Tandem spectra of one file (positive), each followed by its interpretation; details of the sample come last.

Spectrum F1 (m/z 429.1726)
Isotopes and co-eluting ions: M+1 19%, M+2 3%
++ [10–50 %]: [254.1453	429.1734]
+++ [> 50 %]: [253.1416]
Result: The ion is C18H30NaO10+. Retention 4.3 min. CE 15.
Annotated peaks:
429.1734: C18H30NaO10+ precursor
253.1416: C12H22NaO4+

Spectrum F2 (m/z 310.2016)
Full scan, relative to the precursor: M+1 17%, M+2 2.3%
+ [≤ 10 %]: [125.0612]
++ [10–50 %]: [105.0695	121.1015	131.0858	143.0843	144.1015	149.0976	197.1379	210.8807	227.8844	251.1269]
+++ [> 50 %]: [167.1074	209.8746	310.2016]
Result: The ion is C17H28NO4+. Retention 5.9 min. CE 15.
Annotated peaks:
310.2016: C17H28NO4+ precursor
251.1269: C14H19O4+ loss of C3H9N
167.1074: C10H15O2+
149.0976: C10H13O+
144.1015: C7H14NO2+
143.0843: C11H11+
131.0858: C10H11+
125.0612: C7H9O2+
121.1015: C9H13+
105.0695: C8H9+

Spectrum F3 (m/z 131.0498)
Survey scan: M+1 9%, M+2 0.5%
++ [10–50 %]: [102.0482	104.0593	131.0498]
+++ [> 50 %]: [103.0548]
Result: The ion is C9H7O+. Retention 3.8 min. CE 15.
Annotated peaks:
131.0498: C9H7O+ precursor
103.0548: C8H7+ loss of CO
Structure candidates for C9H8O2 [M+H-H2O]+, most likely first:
Cinnamic acid, O=C(O)C=Cc1ccccc1: 0.20
none of these: 0.80

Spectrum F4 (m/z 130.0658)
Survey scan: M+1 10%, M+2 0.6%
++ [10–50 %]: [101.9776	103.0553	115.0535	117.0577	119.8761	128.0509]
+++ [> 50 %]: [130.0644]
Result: The ion is C9H8N+. Retention 3.7 min. CE 15.
Annotated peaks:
130.0644: C9H8N+ precursor
103.0553: C8H7+ loss of HCN

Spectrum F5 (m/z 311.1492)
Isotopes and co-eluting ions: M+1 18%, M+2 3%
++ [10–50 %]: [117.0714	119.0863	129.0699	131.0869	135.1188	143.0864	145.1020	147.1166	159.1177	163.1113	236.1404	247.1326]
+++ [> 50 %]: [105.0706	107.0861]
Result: C16H23O6+; most likely C16H22O6 as [M+H]+. No structure assigned. Retention 4.2 min. CE 15.
Annotated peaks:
247.1326: C15H19O3+ loss of CH2O2 + H2O
163.1113: C11H15O+
159.1177: C12H15+
147.1166: C11H15+
145.1020: C11H13+
143.0864: C11H11+
131.0869: C10H11+
129.0699: C10H9+
119.0863: C9H11+
117.0714: C9H9+
107.0861: C8H11+
105.0706: C8H9+

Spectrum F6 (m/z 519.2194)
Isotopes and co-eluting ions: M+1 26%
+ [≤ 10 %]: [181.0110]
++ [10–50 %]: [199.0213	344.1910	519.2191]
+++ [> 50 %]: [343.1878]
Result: C25H36NaO10+; most likely C25H36O10 as [M+Na]+. No structure assigned. Retention 5.9 min. CE 15.
Annotated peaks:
519.2191: C25H36NaO10+ precursor
343.1878: C19H28NaO4+
199.0213: C6H8NaO6+

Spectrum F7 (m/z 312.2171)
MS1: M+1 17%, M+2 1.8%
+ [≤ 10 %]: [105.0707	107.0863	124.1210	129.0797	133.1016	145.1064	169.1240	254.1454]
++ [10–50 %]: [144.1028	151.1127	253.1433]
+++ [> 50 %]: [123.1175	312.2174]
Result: The ion is C17H30NO4+. Retention 6.0 min. CE 15.
Annotated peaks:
312.2174: C17H30NO4+ precursor
253.1433: C14H21O4+ loss of C3H9N
151.1127: C10H15O+
144.1028: C7H14NO2+
133.1016: C10H13+
123.1175: C9H15+
Structure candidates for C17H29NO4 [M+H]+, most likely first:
CC(C)=CCCC(C)=CC(=O)OC(CC(=O)[O-])C[N+](C)(C)C: 0.23
none of these: 0.77

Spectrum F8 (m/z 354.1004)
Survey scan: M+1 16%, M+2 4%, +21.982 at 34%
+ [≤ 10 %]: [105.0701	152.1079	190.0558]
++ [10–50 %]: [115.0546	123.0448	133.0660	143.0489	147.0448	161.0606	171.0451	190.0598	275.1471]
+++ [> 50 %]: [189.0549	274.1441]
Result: C16H20NO6S+; most likely C16H19NO6S as [M+H]+. No structure assigned. Retention 6.6 min. CE 15.
Annotated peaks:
274.1441: C16H20NO3+ loss of SO3
189.0549: C11H9O3+
171.0451: C11H7O2+
161.0606: C10H9O2+
152.1079: C9H14NO+
147.0448: C9H7O2+
143.0489: C10H7O+
133.0660: C9H9O+
123.0448: C7H7O2+
115.0546: C9H7+
105.0701: C8H9+
Structure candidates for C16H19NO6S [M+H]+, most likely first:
O=C(C=CC=Cc1ccc(O)c(OS(=O)(=O)O)c1)N1CCCCC1 (in silico): 0.08
O=C(C=CC=Cc1ccc(OS(=O)(=O)O)c(O)c1)N1CCCCC1 (in silico): 0.07
none of these: 0.85

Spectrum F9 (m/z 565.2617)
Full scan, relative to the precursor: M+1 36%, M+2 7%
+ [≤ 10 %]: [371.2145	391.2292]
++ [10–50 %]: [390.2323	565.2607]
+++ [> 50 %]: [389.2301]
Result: C27H42NaO11+; most likely C27H42O11 as [M+Na]+. No structure assigned. Class: Steroids and steroid derivatives. Retention 5.8 min. CE 15.
Annotated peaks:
565.2607: C27H42NaO11+ precursor
389.2301: C21H34NaO5+
Structure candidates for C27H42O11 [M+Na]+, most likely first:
Cortolone-3-glucuronide, CC12CC(OC3OC(C(=O)O)C(O)C(O)C3O)CCC1CCC1C2C(=O)CC2(C)C1CCC2(O)C(O)CO: 0.21
CC12CCC(O)CC1CCC1C2C(O)CC2(C)C1CCC2(O)C(=O)COC1OC(C(=O)O)C(O)C(O)C1O: 0.11
CC12CCC(OC3OC(C(=O)O)C(O)C(O)C3O)CC1CCC1C2C(O)CC2(C)C1CCC2(O)C(=O)CO: 0.08
CC12CC(=O)C(OC3OC(C(=O)O)C(O)C(O)C3O)CC1CCC1C2C(O)CC2(C)C1CCC2(O)CCO: 0.05
none of these: 0.55

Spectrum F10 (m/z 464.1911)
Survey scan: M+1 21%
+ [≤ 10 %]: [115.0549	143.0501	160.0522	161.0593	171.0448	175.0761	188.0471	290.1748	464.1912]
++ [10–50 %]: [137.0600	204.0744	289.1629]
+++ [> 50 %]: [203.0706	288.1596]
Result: C23H30NO9+; most likely C23H29NO9 as [M+H]+. No structure assigned. Retention 6.1 min. CE 15.
Annotated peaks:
464.1912: C23H30NO9+ precursor
290.1748: C17H24NO3+
288.1596: C17H22NO3+
203.0706: C12H11O3+
175.0761: C11H11O2+
171.0448: C11H7O2+
143.0501: C10H7O+
137.0600: C8H9O2+
115.0549: C9H7+
Structure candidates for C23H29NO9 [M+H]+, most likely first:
COc1cc(C=CC=CC(=O)N2CCCCC2)ccc1OC1OC(C(=O)O)C(O)C(O)C1O (in silico): 0.21
COc1ccc(C=CC=CC(=O)N2CCCCC2)cc1OC1OC(C(=O)O)C(O)C(O)C1O (in silico): 0.03
none of these: 0.76

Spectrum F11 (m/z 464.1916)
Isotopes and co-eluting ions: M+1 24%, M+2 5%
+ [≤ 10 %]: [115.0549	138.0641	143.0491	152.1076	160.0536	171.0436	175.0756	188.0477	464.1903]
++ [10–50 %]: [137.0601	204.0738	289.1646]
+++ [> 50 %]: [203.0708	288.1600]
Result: C23H30NO9+; most likely C23H29NO9 as [M+H]+. No structure assigned. Class: Organooxygen compounds. Retention 5.9 min. CE 15.
Annotated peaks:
464.1903: C23H30NO9+ precursor
288.1600: C17H22NO3+
203.0708: C12H11O3+
175.0756: C11H11O2+
171.0436: C11H7O2+
152.1076: C9H14NO+
143.0491: C10H7O+
137.0601: C8H9O2+
115.0549: C9H7+
Structure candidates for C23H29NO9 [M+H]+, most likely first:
COc1cc(C=CC=CC(=O)N2CCCCC2)ccc1OC1OC(C(=O)O)C(O)C(O)C1O (in silico): 0.21
COc1ccc(C=CC=CC(=O)N2CCCCC2)cc1OC1OC(C(=O)O)C(O)C(O)C1O (in silico): 0.03
none of these: 0.76

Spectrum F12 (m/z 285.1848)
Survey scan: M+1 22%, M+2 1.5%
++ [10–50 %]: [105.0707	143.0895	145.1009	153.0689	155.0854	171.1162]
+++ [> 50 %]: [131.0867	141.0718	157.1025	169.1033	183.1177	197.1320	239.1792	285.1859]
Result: The ion is C19H25O2+. Retention 4.7 min. CE 15.
Annotated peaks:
285.1859: C19H25O2+ precursor
239.1792: C18H23+ loss of CH2O2
197.1320: C15H17+ loss of C4H8O2
183.1177: C14H15+
171.1162: C13H15+
157.1025: C12H13+
155.0854: C12H11+
153.0689: C12H9+
145.1009: C11H13+
131.0867: C10H11+
105.0707: C8H9+

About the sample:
Mass spectrometer: Waters SYNAPT G2-S
